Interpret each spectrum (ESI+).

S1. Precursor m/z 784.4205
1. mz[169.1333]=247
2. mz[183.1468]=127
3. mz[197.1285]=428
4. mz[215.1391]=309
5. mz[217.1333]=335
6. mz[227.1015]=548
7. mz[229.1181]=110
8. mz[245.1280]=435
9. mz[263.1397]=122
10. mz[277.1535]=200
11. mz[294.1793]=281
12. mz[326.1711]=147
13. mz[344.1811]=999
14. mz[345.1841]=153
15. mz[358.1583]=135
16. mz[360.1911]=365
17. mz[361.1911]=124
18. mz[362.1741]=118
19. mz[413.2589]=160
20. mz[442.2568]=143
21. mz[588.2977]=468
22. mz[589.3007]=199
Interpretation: Ion C39H58N7O10+, likely [M+H]+ of C39H57N7O10; structure open. Likely class: Carboxylic acids and derivatives. (p = 0.93). Eluted at 301 s.
Possible structures for C39H57N7O10 [M+H]+ (probability): CC(C)C(NC(=O)C(CCC(=O)O)NC(=O)C1CCCN1C(=O)C(Cc1ccccc1)NC(=O)C1CCCN1C(=O)C(NC(=O)C1CCCN1)C(C)C)C(=O)O (in silico): 0.07; CC(C)C(N)C(=O)N1CCCC1C(=O)N1CCCC1C(=O)NC(Cc1ccccc1)C(=O)N1CCCC1C(=O)NC(CCC(=O)O)C(=O)NC(C(=O)O)C(C)C (in silico): 0.04; none of these: 0.89
Peaks: 169.1333: C9H17N2O+; 197.1285: C10H17N2O2+; 215.1391: C10H19N2O3+; 217.1333: C13H17N2O+; 263.1397: C14H19N2O3+

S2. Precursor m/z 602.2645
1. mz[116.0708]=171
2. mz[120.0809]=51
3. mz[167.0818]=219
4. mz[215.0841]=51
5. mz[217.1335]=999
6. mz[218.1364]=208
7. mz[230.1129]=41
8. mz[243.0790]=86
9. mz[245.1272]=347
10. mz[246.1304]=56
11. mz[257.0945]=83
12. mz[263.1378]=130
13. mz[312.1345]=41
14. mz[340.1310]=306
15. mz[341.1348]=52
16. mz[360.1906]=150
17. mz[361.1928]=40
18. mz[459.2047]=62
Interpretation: Ion C29H40N5O7S+, likely [M+H]+ of C29H39N5O7S; structure open. (p = 0.97). Eluted at 304 s.
Possible structures for C29H39N5O7S [M+H]+ (probability): CSCCC(NC(=O)C1CCC(=O)N1)C(=O)N1CCCC1C(=O)NC(Cc1ccccc1)C(=O)N1CCCC1C(=O)O (in silico): 0.22; none of these: 0.78
Peaks: 116.0708: C5H10NO2+; 120.0809: C8H10N+; 167.0818: C8H11N2O2+; 217.1335: C13H17N2O+

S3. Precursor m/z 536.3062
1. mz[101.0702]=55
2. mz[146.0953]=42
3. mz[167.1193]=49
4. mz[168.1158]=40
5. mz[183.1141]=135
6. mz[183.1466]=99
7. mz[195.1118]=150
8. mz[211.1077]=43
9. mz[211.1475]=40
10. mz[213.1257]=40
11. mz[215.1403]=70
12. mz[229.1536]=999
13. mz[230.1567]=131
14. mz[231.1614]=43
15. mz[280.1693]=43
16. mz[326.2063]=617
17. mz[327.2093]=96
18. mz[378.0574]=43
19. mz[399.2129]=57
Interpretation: Ion C26H42N5O7+, likely [M+H]+ of C26H41N5O7; structure open. Likely class: Polypeptides. (p = 0.95). Eluted at 308 s.
Possible structures for C26H41N5O7 [M+H]+ (probability): CCC(C)C(NC(=O)C1CCCN1C(=O)C1CCCN1C(=O)C(NC(=O)C1CCC(=O)N1)C(C)C)C(=O)O (in silico): 0.10; CC(C)CC(NC(=O)C1CCCN1C(=O)C1CCCN1C(=O)C(NC(=O)C1CCC(=O)N1)C(C)C)C(=O)O (in silico): 0.06; none of these: 0.84
Peaks: 101.0702: C4H9N2O+; 146.0953: C10H12N+; 167.1193: C9H15N2O+; 183.1141: C9H15N2O2+; 211.1077: C10H15N2O3+; 211.1475: C16H19+; 215.1403: C10H19N2O3+; 229.1536: C11H21N2O3+; 399.2129: C19H31N2O7+

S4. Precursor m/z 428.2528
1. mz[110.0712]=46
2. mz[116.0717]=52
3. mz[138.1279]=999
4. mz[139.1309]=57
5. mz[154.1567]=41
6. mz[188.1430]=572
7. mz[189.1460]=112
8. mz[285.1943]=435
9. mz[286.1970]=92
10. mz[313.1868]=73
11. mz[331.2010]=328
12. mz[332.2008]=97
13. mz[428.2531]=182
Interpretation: The ion is C24H34N3O4+. Likely class: Carboxylic acids and derivatives. (p = 0.94). Eluted at 312 s.
Peaks: 110.0712: C5H8N3+; 116.0717: C5H10NO2+; 138.1279: C9H16N+; 188.1430: C13H18N+; 331.2010: C19H27N2O3+; 428.2531: C24H34N3O4+ (precursor)

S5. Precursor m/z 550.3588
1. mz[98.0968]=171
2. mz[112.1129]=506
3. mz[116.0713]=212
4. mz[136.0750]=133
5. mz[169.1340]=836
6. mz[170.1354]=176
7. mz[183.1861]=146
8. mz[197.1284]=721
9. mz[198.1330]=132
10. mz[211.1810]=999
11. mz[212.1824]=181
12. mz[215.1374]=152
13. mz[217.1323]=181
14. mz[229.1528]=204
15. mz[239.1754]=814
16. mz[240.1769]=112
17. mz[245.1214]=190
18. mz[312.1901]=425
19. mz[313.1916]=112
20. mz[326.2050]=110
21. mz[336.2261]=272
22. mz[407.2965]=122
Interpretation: Ion C28H48N5O6+, likely [M+H]+ of C28H47N5O6; structure open. (p = 0.91). Eluted at 314 s.
Peaks: 98.0968: C6H12N+; 112.1129: C7H14N+; 116.0713: C5H10NO2+; 169.1340: C9H17N2O+; 183.1861: C11H23N2+; 197.1284: C10H17N2O2+; 211.1810: C12H23N2O+; 239.1754: C13H23N2O2+

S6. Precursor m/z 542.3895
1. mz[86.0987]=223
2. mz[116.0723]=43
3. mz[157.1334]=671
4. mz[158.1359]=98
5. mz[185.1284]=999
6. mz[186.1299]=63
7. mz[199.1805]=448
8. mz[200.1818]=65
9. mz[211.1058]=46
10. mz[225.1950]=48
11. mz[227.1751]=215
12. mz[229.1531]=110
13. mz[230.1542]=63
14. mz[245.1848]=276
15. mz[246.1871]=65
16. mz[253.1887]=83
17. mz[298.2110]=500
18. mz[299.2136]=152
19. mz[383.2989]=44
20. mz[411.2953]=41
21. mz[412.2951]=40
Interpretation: Ion C27H52N5O6+, likely [M+H]+ of C27H51N5O6; structure open. Likely class: Carboxylic acids and derivatives. (p = 0.97). Eluted at 322 s.
Peaks: 116.0723: C5H10NO2+; 157.1334: C8H17N2O+; 185.1284: C9H17N2O2+; 199.1805: C11H23N2O+; 227.1751: C12H23N2O2+; 229.1531: C11H21N2O3+; 230.1542: C15H20NO+; 245.1848: C12H25N2O3+; 253.1887: C9H25N4O4+; 411.2953: C21H39N4O4+

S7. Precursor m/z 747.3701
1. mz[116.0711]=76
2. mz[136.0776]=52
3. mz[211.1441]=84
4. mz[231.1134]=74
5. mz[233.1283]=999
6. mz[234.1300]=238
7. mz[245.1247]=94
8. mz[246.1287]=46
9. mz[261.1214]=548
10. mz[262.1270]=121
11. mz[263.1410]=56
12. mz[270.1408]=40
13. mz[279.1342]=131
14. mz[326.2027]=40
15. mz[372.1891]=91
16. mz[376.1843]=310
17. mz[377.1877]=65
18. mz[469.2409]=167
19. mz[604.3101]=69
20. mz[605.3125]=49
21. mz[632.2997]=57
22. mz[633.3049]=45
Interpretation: Ion C39H51N6O9+, likely [M+H]+ of C39H50N6O9; structure open. Likely class: Polypeptides. (p = 0.94). Eluted at 323 s.
Peaks: 116.0711: C5H10NO2+; 136.0776: C8H10NO+; 211.1441: C11H19N2O2+; 231.1134: C13H15N2O2+; 233.1283: C13H17N2O2+; 245.1247: C9H17N4O4+; 270.1408: C7H20N5O6+; 326.2027: C11H28N5O6+; 632.2997: C35H42N3O8+

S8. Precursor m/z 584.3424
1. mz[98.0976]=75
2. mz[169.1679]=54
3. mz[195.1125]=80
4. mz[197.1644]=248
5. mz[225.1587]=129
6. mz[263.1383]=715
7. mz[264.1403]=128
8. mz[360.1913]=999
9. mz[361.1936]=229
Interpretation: Ion C31H46N5O6+, likely [M+H]+ of C31H45N5O6; structure open. Likely class: Polypeptides. (p = 0.95). Eluted at 333 s.
Peaks: 98.0976: C6H12N+; 195.1125: C10H15N2O2+; 197.1644: C11H21N2O+

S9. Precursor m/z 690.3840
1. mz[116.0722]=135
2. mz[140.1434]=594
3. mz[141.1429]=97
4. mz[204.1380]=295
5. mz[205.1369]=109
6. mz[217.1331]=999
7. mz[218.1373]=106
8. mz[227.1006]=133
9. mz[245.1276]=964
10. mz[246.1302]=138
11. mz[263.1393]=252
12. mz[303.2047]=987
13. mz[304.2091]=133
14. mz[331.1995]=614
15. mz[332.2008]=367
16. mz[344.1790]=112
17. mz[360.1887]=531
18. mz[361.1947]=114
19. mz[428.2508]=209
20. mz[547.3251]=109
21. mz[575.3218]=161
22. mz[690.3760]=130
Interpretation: Ion C38H52N5O7+, likely [M+H]+ of C38H51N5O7; structure open. (p = 0.92). Eluted at 348 s.
Peaks: 116.0722: C5H10NO2+; 140.1434: C9H18N+; 204.1380: C13H18NO+; 217.1331: C13H17N2O+; 227.1006: C5H15N4O6+; 263.1393: C14H19N2O3+; 360.1887: C14H26N5O6+; 575.3218: C33H43N4O5+

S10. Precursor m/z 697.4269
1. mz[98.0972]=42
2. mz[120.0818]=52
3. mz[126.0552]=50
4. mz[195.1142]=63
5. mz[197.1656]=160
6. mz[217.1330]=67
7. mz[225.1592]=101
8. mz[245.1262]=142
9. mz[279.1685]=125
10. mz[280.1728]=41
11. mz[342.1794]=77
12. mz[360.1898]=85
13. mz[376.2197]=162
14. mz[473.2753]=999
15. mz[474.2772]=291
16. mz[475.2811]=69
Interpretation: Ion C37H57N6O7+, likely [M+H]+ of C37H56N6O7; structure open. Likely class: Polypeptides. (p = 0.96). Eluted at 356 s.
Peaks: 98.0972: C6H12N+; 120.0818: C8H10N+; 126.0552: C6H8NO2+; 195.1142: C10H15N2O2+; 197.1656: C11H21N2O+; 217.1330: C13H17N2O+; 245.1262: C9H17N4O4+; 376.2197: C15H30N5O6+

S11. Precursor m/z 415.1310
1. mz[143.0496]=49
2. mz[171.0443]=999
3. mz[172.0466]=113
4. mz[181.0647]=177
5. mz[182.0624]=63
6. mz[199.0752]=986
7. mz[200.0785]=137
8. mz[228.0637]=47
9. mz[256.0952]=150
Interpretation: nafcillin, C21H22N2O5S, [M+H]+, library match (level 2). SMILES CCOc1ccc2ccccc2c1C(=O)NC1C(=O)N2C1SC(C)(C)C2C(=O)O. Class: Organic acids and derivatives > Carboxylic acids and derivatives. Eluted at 375 s.
Peaks: 143.0496: C10H7O+; 256.0952: C15H14NO3+

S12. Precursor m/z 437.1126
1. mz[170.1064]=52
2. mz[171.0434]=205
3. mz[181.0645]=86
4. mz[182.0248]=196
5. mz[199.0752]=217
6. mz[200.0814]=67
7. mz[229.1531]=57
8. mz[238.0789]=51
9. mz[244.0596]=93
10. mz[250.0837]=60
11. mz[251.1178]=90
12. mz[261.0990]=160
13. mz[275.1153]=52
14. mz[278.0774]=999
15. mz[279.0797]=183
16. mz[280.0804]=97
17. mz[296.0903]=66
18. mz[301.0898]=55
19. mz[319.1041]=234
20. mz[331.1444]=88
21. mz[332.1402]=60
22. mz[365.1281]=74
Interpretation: The ion is C21H22N2NaO5S+. (p = 1.00). Eluted at 376 s.
Peaks: 250.0837: C14H13NNaO2+; 261.0990: C15H14N2NaO+; 275.1153: C16H16N2NaO+; 365.1281: C19H22N2NaO2S+

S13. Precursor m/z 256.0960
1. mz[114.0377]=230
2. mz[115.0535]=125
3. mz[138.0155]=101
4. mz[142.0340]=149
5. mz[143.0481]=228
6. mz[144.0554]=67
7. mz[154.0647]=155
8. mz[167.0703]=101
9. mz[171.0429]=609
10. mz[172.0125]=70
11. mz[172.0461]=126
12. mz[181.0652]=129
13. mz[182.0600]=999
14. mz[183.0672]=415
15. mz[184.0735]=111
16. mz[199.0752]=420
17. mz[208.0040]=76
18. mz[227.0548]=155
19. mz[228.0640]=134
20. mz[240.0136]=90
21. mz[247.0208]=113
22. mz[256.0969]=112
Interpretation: The ion is C15H14NO3+. (p = 0.99). Eluted at 378 s.
Peaks: 115.0535: C9H7+; 143.0481: C10H7O+; 154.0647: C11H8N+; 167.0703: C9H11O3+; 171.0429: C11H7O2+; 181.0652: C13H9O+; 182.0600: C12H8NO+; 199.0752: C13H11O2+; 228.0640: C13H10NO3+; 256.0969: C15H14NO3+ (precursor)

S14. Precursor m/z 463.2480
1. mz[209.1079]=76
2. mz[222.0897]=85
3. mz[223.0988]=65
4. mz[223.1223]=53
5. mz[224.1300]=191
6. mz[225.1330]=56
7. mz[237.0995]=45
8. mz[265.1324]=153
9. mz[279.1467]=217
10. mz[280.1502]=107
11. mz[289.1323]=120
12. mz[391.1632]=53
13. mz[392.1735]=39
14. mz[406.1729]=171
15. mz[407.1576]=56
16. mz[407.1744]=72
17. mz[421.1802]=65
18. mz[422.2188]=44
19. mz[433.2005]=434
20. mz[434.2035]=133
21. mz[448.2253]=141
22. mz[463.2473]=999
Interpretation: The ion is C30H31N4O+. (p = 0.94). Eluted at 408 s.
Peaks: 209.1079: C14H13N2+; 223.0988: C13H11N4+; 223.1223: C15H15N2+; 265.1324: C17H17N2O+; 289.1323: C19H17N2O+; 392.1735: C26H22N3O+; 433.2005: C28H25N4O+; 463.2473: C30H31N4O+ (precursor)

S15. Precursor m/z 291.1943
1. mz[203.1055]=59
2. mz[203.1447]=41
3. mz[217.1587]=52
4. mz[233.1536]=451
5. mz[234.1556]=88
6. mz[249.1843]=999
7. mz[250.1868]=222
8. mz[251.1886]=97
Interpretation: The ion is C18H27O3+. (p = 1.00). Eluted at 445 s.
Possible structures (probability): COC(=O)CC(O)c1cc(C(C)(C)C)c(O)c(C(C)(C)C)c1 as [M+H-H2O]+: 0.08; 1-(3,5-ditert-butyl-4-hydroxyphenyl)butane-1,3-dione, CC(=O)CC(=O)c1cc(C(C)(C)C)c(O)c(C(C)(C)C)c1 as [M+H]+: 0.05; none of these: 0.87
Peaks: 203.1055: C13H15O2+; 203.1447: C14H19O+; 217.1587: C15H21O+; 233.1536: C15H21O2+; 249.1843: C16H25O2+

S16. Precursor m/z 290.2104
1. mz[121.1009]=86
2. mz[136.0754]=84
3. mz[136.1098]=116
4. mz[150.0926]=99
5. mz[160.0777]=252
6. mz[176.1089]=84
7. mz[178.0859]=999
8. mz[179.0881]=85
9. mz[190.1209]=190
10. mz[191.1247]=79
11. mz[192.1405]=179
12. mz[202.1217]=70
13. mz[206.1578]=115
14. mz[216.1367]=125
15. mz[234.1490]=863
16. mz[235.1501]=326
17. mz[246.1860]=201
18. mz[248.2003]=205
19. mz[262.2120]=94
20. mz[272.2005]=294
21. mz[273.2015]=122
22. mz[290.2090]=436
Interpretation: Ion C18H28NO2+, likely [M+H]+ of C18H27NO2; structure open. (p = 0.79). Eluted at 452 s.
Peaks: 121.1009: C9H13+; 136.0754: C8H10NO+; 150.0926: C9H12NO+; 160.0777: C10H10NO+; 176.1089: C11H14NO+; 178.0859: C10H12NO2+; 192.1405: C12H18NO+; 202.1217: C13H16NO+; 216.1367: C14H18NO+; 234.1490: C14H20NO2+; 246.1860: C16H24NO+; 248.2003: C16H26NO+; 272.2005: C18H26NO+; 290.2090: C18H28NO2+ (precursor)

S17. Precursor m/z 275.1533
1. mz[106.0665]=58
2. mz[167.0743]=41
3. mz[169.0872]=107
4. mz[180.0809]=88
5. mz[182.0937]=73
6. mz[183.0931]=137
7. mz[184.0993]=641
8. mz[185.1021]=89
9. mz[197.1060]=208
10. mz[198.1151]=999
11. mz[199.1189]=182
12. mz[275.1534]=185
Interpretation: Ion C19H19N2+, likely [M+H]+ of C19H18N2; structure open. Likely class: Benzene and substituted derivatives. (p = 0.95). Eluted at 466 s.
Possible structures for C19H18N2 [M+H]+ (probability): PTPD, Cc1ccccc1Nc1ccc(Nc2ccccc2)cc1: 0.21; 4-N-(3-methylphenyl)-1-N-phenylbenzene-1,4-diamine, Cc1cccc(Nc2ccc(Nc3ccccc3)cc2)c1: 0.12; 4-N-(4-methylphenyl)-1-N-phenylbenzene-1,4-diamine, Cc1ccc(Nc2ccc(Nc3ccccc3)cc2)cc1: 0.10; none of these: 0.57
Peaks: 106.0665: C7H8N+; 180.0809: C13H10N+; 183.0931: C12H11N2+; 197.1060: C13H13N2+; 275.1534: C19H19N2+ (precursor)

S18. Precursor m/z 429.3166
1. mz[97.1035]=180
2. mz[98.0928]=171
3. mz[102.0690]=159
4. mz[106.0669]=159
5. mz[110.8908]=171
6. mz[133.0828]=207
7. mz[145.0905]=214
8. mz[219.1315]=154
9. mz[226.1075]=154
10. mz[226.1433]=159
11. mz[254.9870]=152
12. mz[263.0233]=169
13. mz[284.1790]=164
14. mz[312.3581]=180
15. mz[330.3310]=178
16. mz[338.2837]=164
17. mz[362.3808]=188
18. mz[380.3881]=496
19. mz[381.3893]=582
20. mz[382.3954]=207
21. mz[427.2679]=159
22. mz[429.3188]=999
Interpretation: Unassigned. Eluted at 485 s.

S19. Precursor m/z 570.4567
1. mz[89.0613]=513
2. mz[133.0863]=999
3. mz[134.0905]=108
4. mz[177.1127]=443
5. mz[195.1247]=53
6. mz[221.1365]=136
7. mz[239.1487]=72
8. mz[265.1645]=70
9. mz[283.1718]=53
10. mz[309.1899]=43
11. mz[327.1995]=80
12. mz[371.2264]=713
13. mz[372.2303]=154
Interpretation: Ion C29H64NO9+, likely [M+NH4]+ of C29H60O9; structure open. Likely class: Organooxygen compounds. (p = 0.93). Eluted at 491 s.
Possible structures for C29H60O9 [M+NH4]+ (probability): CCCCCCCCCCCC(C)OCCOCCOCCOCCOCCOCCOCCOCCO: 0.26; CCCCCCCCCCCCCOCCOCCOCCOCCOCCOCCOCCOCCO: 0.14; CCCCCCCCCCC(CC)OCCOCCOCCOCCOCCOCCOCCOCCO (in silico): 0.04; CCCCCCC(CCCCCC)OCCOCCOCCOCCOCCOCCOCCOCCO (in silico): 0.03; none of these: 0.53
Peaks: 89.0613: C4H9O2+; 133.0863: C6H13O3+; 177.1127: C8H17O4+; 195.1247: C8H19O5+; 239.1487: C10H23O6+; 265.1645: C12H25O6+; 309.1899: C14H29O7+; 327.1995: C14H31O8+; 371.2264: C16H35O9+

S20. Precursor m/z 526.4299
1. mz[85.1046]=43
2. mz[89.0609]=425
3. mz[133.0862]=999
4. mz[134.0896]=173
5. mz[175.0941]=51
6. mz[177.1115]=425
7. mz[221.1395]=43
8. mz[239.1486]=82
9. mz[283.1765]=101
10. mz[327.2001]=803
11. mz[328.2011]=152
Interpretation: Ion C27H60NO8+, likely [M+NH4]+ of C27H56O8; structure open. Likely class: Organooxygen compounds. (p = 0.95). Eluted at 491 s.
Possible structures for C27H56O8 [M+NH4]+ (probability): CCCCCCCCCCCCCOCCOCCOCCOCCOCCOCCOCCO: 0.19; CCCCCCCCCCCC(C)OCCOCCOCCOCCOCCOCCOCCO (in silico): 0.10; none of these: 0.71
Peaks: 239.1486: C10H23O6+; 283.1765: C12H27O7+; 327.2001: C14H31O8+

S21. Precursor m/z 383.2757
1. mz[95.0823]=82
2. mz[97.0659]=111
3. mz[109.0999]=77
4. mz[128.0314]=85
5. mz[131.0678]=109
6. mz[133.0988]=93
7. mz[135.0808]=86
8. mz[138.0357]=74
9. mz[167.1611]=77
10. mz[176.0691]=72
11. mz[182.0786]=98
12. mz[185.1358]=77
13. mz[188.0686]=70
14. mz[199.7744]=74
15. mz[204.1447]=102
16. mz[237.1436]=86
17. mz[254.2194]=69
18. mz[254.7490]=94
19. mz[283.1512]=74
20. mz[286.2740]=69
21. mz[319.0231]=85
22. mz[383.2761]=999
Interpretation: Not annotated. Eluted at 509 s.

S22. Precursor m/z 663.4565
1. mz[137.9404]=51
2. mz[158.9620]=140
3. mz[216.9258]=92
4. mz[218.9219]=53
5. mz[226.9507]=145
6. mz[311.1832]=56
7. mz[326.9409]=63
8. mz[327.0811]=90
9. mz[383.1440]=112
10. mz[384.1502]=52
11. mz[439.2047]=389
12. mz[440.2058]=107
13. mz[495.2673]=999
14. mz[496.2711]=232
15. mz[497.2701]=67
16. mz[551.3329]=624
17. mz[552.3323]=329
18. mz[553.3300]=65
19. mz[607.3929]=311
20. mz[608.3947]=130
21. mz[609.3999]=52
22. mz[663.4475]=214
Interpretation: Tentative: Tris(2,4-di-tert-butylphenyl)phosphate (C42H63O4P, [M+H]+), CC(C)(C)c1ccc(OP(=O)(Oc2ccc(C(C)(C)C)cc2C(C)(C)C)Oc2ccc(C(C)(C)C)cc2C(C)(C)C)c(C(C)(C)C)c1, or a close isomer. Compound class: Organic acids and derivatives > Organic phosphoric acids and derivatives. Eluted at 597 s.
Peaks: 383.1440: C22H24O4P+; 439.2047: C26H32O4P+; 495.2673: C30H40O4P+; 551.3329: C34H48O4P+; 607.3929: C38H56O4P+

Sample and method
Organism: Staphylococcus aureus
Acquired on: maxis
Preparation in this study: Untargeted reversed-phase C18 HRLC-MS/MS on a Bruker maxis instrument.
Medium: RPMI
Data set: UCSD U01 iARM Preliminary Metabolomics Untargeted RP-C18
